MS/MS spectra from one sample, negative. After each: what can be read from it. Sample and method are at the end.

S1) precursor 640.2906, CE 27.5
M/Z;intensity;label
69.9706;3;
74.0247;16;C2H4NO2-
99.0563;12;C4H7N2O-
128.0352;49;C5H6NO3-
138.9267;3;
143.0461;68;C5H7N2O3-
146.0459;5;C5H8NO4-
153.0667;4;C7H9N2O2-
160.0072;16;C5H6NO3S-
167.0462;4;C7H7N2O3-
177.0336;6;C5H9N2O3S-
179.0467;14;C8H7N2O3-
185.0574;3;
210.0888;20;C9H12N3O3-
254.0776;7;
272.0883;18;C10H14N3O6-
306.0765;100;
640.2918;71;C30H46N3O10S- precursor
Identity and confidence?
Ion C30H46N3O10S-, likely [M-H]- of C30H47N3O10S; structure open. Likely class: Carboxylic acids and derivatives.

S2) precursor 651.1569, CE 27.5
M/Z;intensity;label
59.0138;1;
71.0138;12;C3H3O2-
72.9929;1;
83.0138;1;
85.0293;3;
113.0244;6;C5H5O3-
115.0036;3;
299.0193;22;
313.0349;2;
314.0433;59;C16H10O7-•
321.0815;4;
329.0666;100;C17H13O7-
651.1568;63;C29H31O17- precursor
Annotation?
Ion C29H31O17-, likely [M-H]- of C29H32O17; structure open. Likely class: Flavonoids.
Structure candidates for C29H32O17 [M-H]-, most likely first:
COc1cc(-c2cc(=O)c3c(O)cc(OC4OC(C(=O)O)C(OC5OC(C)C(O)C(O)C5O)C(O)C4O)cc3o2)cc(OC)c1O, p=15%
Tricin 7-[rhamnosyl-(1->2)-galacturonide], COc1cc(-c2cc(=O)c3c(O)cc(OC4OC(C(=O)O)C(O)C(O)C4OC4OC(C)C(O)C(O)C4O)cc3o2)cc(OC)c1O, p=12%
none of these, p=73%

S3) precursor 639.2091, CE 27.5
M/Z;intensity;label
93.0344;16;C6H5O-
101.0244;3;C4H5O3-
137.0245;59;C7H5O3-
280.0743;3;
281.0656;18;
294.0903;7;C18H14O4-•
295.0970;5;C18H15O4-
296.1044;4;
297.0791;3;
297.1130;5;C18H17O4-
309.0766;15;C18H13O5-
309.1129;8;C19H17O4-
310.0849;2;
312.1008;14;C18H16O5-•
324.1003;25;C19H16O5-•
327.1239;19;C19H19O5-
339.1234;8;C20H19O5-
639.2092;100;C33H35O13- precursor
What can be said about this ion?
Ion C33H35O13-, likely [M-H]- of C33H36O13; structure open. Likely class: 2-arylbenzofuran flavonoids.

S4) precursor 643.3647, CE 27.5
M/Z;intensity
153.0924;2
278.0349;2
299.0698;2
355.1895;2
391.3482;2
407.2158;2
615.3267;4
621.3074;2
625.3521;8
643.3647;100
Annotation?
No confident match or formula.

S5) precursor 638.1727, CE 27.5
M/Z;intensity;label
59.0138;3;
71.0138;2;
85.0294;2;
89.0242;2;
101.0243;2;
106.0297;5;C6H4NO-
108.0216;3;
109.0293;8;C6H5O2-
125.0244;2;
134.0247;17;C7H4NO2-
160.0402;11;C9H6NO2-
162.0195;100;
186.0194;2;
204.0303;3;
415.1232;4;C18H23O11-
475.1456;15;C20H27O13-
620.1631;5;C28H30NO15- (H2O lost)
638.1714;11;C28H32NO16- precursor
Which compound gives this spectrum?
Level 4: C28H33NO16 | [M-H]-.

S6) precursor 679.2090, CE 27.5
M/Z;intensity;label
59.0138;11;C2H3O2-
71.0138;12;C3H3O2-
85.0294;4;C4H5O2-
89.0244;18;C3H5O3-
101.0243;7;C4H5O3-
113.0244;20;C5H5O3-
119.0349;4;C4H7O4-
134.0373;19;C8H6O2-•
149.0607;6;C9H9O2-
160.0164;14;
161.0454;3;C6H9O5-
175.0399;39;C10H7O3-
178.0272;3;
193.0505;46;C10H9O4-
235.0611;3;C12H11O5-
265.0720;4;C13H13O6-
503.1622;5;C18H31O16-
679.2090;100;C28H39O19- precursor
What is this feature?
Composition C28H39O19-; not identified further.

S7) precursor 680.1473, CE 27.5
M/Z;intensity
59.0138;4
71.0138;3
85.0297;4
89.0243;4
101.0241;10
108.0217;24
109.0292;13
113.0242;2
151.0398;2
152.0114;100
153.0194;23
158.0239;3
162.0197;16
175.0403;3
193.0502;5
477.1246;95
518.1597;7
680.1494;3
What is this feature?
Unassigned.

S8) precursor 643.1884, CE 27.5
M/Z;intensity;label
59.0138;6;C2H3O2-
71.0137;1;
73.0294;1;
101.0244;2;
113.0240;2;
125.0241;2;
132.0213;4;
134.0374;9;
149.0604;2;
160.0164;65;
175.0399;100;C10H7O3-
193.0504;9;C10H9O4-
337.0925;2;
341.1086;1;
583.1666;3;
601.1791;7;C26H33O16- (C2H2O lost)
643.1879;65;C28H35O17- precursor
What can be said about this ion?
Ion C28H35O17-, likely [M-H]- of C28H36O17; structure open. Likely class: Carboxylic acids and derivatives.

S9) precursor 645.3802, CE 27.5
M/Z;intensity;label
153.0920;2;C9H13O2-
277.1809;1;C17H25O3-
285.1858;1;C19H25O2-
303.1970;3;C19H27O3-
329.1767;2;C20H25O4-
339.1962;1;C22H27O3-
340.1683;1;C21H24O4-•
341.1751;1;C21H25O4-
342.1839;1;C21H26O4-•
355.1923;3;C22H27O4-
357.2073;3;C22H29O4-
395.2229;3;C25H31O4-
599.3713;1;
612.3450;2;C39H48O6-•
617.3468;4;C38H49O7- (C2H4 lost)
627.3696;6;C40H51O6- (H2O lost)
630.3550;1;C39H50O7-•
645.3804;100;C40H53O7- precursor
What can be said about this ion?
Ion formula probably C40H53O7-.

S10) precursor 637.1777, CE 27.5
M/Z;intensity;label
270.0170;1;
271.0247;4;
285.0403;7;C15H9O6-
299.0197;17;
299.0525;1;
313.0355;35;C16H9O7-
314.0434;46;C16H10O7-•
315.0512;10;C16H11O7-
327.0515;3;C17H11O7-
328.0589;10;C17H12O7-•
329.0667;73;C17H13O7-
343.0472;1;
399.0720;1;
477.1041;1;
607.1317;3;
637.1778;100;C29H33O16- precursor
Annotation?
Ion C29H33O16-, likely [M-H]- of C29H34O16; structure open. Likely class: Flavonoids.

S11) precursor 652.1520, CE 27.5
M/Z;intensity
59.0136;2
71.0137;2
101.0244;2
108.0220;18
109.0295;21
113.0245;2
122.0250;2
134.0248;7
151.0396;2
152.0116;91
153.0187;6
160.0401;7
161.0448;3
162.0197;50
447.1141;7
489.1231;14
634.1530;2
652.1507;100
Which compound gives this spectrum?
No annotation.

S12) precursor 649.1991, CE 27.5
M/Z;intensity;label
59.0138;13;C2H3O2-
71.0138;10;C3H3O2-
85.0296;2;C4H5O2-
89.0245;10;C3H5O3-
101.0244;7;C4H5O3-
109.0296;2;
113.0245;19;C5H5O3-
119.0348;5;
119.0501;14;C8H7O-
145.0296;56;C9H5O2-
152.0111;7;
153.0191;6;
163.0401;39;C9H7O3-
235.0601;4;
307.0835;2;C15H15O7-
315.0734;5;
351.1285;4;
649.1989;100;C27H37O18- precursor
What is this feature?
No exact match. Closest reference: Glucopyranoside, beta-L-fructofuranosyl 6-O-[(2E)-3-(4-hydroxyphenyl)-1-oxo-2-propen-1-yl]-, O=C(C=Cc1ccc(O)cc1)OCC1OC(OC2(CO)OC(CO)C(O)C2O)C(O)C(O)C1O ([M-H]- 487.1457), shifted by +162.0528 (+C6H10O5). Ion C27H37O18-, neutral C27H38O18. The formula is firmer than the structure.

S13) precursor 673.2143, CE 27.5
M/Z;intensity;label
123.0083;4;
124.0163;6;
134.0369;5;
138.0320;4;
139.0403;6;C7H7O3-
150.0323;18;C8H6O3-•
160.0166;27;
161.0244;4;C9H5O3-
165.0558;21;C9H9O3-
175.0399;100;C10H7O3-
187.7774;3;
193.0510;13;C10H9O4-
204.7621;3;
314.0417;4;
329.0664;5;C17H13O7-
341.1010;4;
477.1407;75;C23H25O11-
673.2091;36;C33H37O15- precursor
What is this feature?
Ion C33H37O15-, likely [M-H]- of C33H38O15; structure open. Likely class: Lignan glycosides.

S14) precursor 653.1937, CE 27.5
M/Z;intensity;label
59.0137;14;C2H3O2-
71.0138;15;C3H3O2-
85.0293;2;
87.0086;3;
89.0244;10;C3H5O3-
101.0243;3;
108.0214;3;
113.0244;17;C5H5O3-
123.0451;18;C7H7O2-
125.0242;2;
152.0111;9;
160.0405;3;
162.0194;15;
167.0348;100;C8H7O4-
209.0454;9;C10H9O5-
222.0406;2;
239.0564;4;
653.1938;98;C26H37O19- precursor
Identity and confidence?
Ion C26H37O19-, likely [M-H]- of C26H38O19; structure open.

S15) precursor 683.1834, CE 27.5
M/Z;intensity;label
59.0138;77;C2H3O2-
123.0452;10;C7H7O2-
151.0036;4;
152.0113;11;C7H4O4-•
153.0194;10;C7H5O4-
166.0267;10;
167.0349;92;C8H7O4-
181.0509;8;C9H9O4-
194.0223;5;
209.0456;61;C10H9O5-
269.0666;7;C12H13O7-
296.0536;6;
297.0615;9;C13H13O8-
311.0777;28;C14H15O8-
479.1195;10;C22H23O12-
521.1307;14;C24H25O13-
623.1624;100;C28H31O16- (C2H4O2 lost)
683.1812;12;C30H35O18- precursor
What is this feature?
Composition C30H35O18-; not identified further. Likely class: Tannins.

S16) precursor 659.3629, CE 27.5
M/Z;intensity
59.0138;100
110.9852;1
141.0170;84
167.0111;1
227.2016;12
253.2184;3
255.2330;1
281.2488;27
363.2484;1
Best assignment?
No annotation.

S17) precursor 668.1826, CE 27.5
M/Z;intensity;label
59.0138;5;C2H3O2-
71.0137;3;
89.0243;3;
101.0241;3;
106.0298;5;C6H4NO-
113.0241;3;
134.0246;18;C7H4NO2-
138.0320;3;
139.0403;7;C7H7O3-
152.0109;3;
160.0400;10;C9H6NO2-
162.0194;100;
168.0062;3;
204.0300;3;
445.1353;7;C19H25O12-
505.1558;18;C21H29O14-
650.1738;4;
668.1808;13;C29H34NO17- precursor
What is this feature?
Formula only (level 4): C29H35NO17, [M-H]-.

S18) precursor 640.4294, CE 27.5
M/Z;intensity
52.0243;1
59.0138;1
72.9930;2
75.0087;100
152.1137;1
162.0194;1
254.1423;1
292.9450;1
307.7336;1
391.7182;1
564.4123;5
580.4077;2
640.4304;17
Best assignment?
Unassigned.

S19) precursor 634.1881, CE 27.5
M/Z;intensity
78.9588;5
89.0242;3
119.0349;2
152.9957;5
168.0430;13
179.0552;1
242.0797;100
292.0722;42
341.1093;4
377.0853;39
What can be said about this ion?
Unknown.

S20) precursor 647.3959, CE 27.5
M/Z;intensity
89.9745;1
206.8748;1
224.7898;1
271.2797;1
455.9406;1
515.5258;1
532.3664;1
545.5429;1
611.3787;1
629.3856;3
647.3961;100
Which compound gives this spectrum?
Unassigned.

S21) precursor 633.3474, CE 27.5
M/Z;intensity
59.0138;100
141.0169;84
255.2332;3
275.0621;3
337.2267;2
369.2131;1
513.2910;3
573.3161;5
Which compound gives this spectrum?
Not annotated.

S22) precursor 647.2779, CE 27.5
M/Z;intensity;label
59.0138;30;C2H3O2-
71.0138;18;C3H3O2-
85.0295;2;
89.0244;32;C3H5O3-
101.0244;22;C4H5O3-
113.0245;10;C5H5O3-
119.0350;16;C4H7O4-
161.0454;3;
162.0199;4;
163.0237;1;
323.1351;100;C13H23O9-
484.1742;2;
What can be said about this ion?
Composition C26H47O18-; not identified further.

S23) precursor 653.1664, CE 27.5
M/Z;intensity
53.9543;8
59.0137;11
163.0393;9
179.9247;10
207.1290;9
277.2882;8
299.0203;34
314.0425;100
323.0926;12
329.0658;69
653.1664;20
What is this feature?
No confident match or formula.

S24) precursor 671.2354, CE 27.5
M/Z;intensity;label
71.0139;10;C3H3O2-
101.0244;10;C4H5O3-
116.9284;18;
123.0452;16;C7H7O2-
151.0038;9;
152.0115;15;C7H4O4-•
160.0529;18;C10H8O2-•
161.0245;8;C9H5O3-
164.0480;7;
167.0349;100;C8H7O4-
175.0764;32;C11H11O2-
178.0635;18;C10H10O3-•
192.0796;11;C11H12O3-•
296.0540;17;C13H12O8-•
311.0775;86;C14H15O8-
329.1396;41;C19H21O5-
641.2248;68;C33H37O13- (CH2O lost)
671.2366;88;C34H39O14- precursor
Which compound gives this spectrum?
Ion C34H39O14-, likely [M-H]- of C34H40O14; structure open.

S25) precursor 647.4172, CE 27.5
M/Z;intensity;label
59.0139;100;C2H3O2-
71.0138;17;C3H3O2-
85.0294;3;
89.0244;23;C3H5O3-
101.0245;10;C4H5O3-
113.0245;7;C5H5O3-
119.0350;11;C4H7O4-
143.0350;4;
161.0455;3;
179.0561;18;C6H11O6-
647.4149;11;C37H59O9- precursor
Identity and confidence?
Ion C37H59O9-, likely [M-H]- of C37H60O9; structure open.

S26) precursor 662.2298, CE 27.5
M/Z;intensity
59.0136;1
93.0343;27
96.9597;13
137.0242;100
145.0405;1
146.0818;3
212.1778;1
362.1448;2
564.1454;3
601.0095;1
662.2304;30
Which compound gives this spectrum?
Unknown.

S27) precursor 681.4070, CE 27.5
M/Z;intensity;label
59.0139;35;C2H3O2-
71.0139;22;C3H3O2-
73.0296;2;
85.0296;3;
87.0087;7;C3H3O3-
89.0244;36;C3H5O3-
97.0295;2;
101.0243;19;C4H5O3-
113.0245;12;C5H5O3-
119.0351;8;C4H7O4-
125.0245;6;C6H5O3-
179.0569;2;
235.0813;4;
283.2642;100;C18H35O2-
320.1146;2;
397.1357;92;C15H25O12-
415.1451;27;C15H27O13-
681.4061;17;C33H61O14- precursor
Annotation?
Composition C33H61O14-; not identified further.

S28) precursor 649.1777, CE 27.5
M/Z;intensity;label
59.0138;25;C2H3O2-
113.0604;18;C6H9O2-
116.9285;2;
131.0712;88;C6H11O3-
173.0819;50;C8H13O4-
262.8953;3;
283.0619;28;C16H11O5-
298.8549;2;
311.0563;100;C17H11O6-
323.0543;4;
341.0670;11;C18H13O7-
431.0479;3;
431.0981;93;C21H19O10-
649.1822;3;C30H33O16- precursor
What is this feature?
Composition C30H33O16-; not identified further.

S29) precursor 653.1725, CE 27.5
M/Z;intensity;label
59.0138;66;C2H3O2-
93.0344;8;C6H5O-
101.0243;7;C4H5O3-
137.0244;51;C7H5O3-
151.0400;5;C8H7O3-
152.0113;7;
167.0350;49;C8H7O4-
179.0350;34;C9H7O4-
194.0222;7;
209.0456;53;C10H9O5-
239.0558;7;C11H11O6-
281.0663;18;C13H13O7-
311.0776;10;C14H15O8-
449.1086;14;C21H21O11-
491.1189;20;C23H23O12-
533.1300;6;C25H25O13-
593.1517;100;C27H29O15- (C2H4O2 lost)
653.1677;19;C29H33O17- precursor
What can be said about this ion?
Composition C29H33O17-; not identified further. Likely class: Tannins.

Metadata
Species named by the depositors: Oryza sativa
Instrument: Q Exactive
Data set: Reference metabolome of Oryza sativa, several tissues, redundant spectra removed
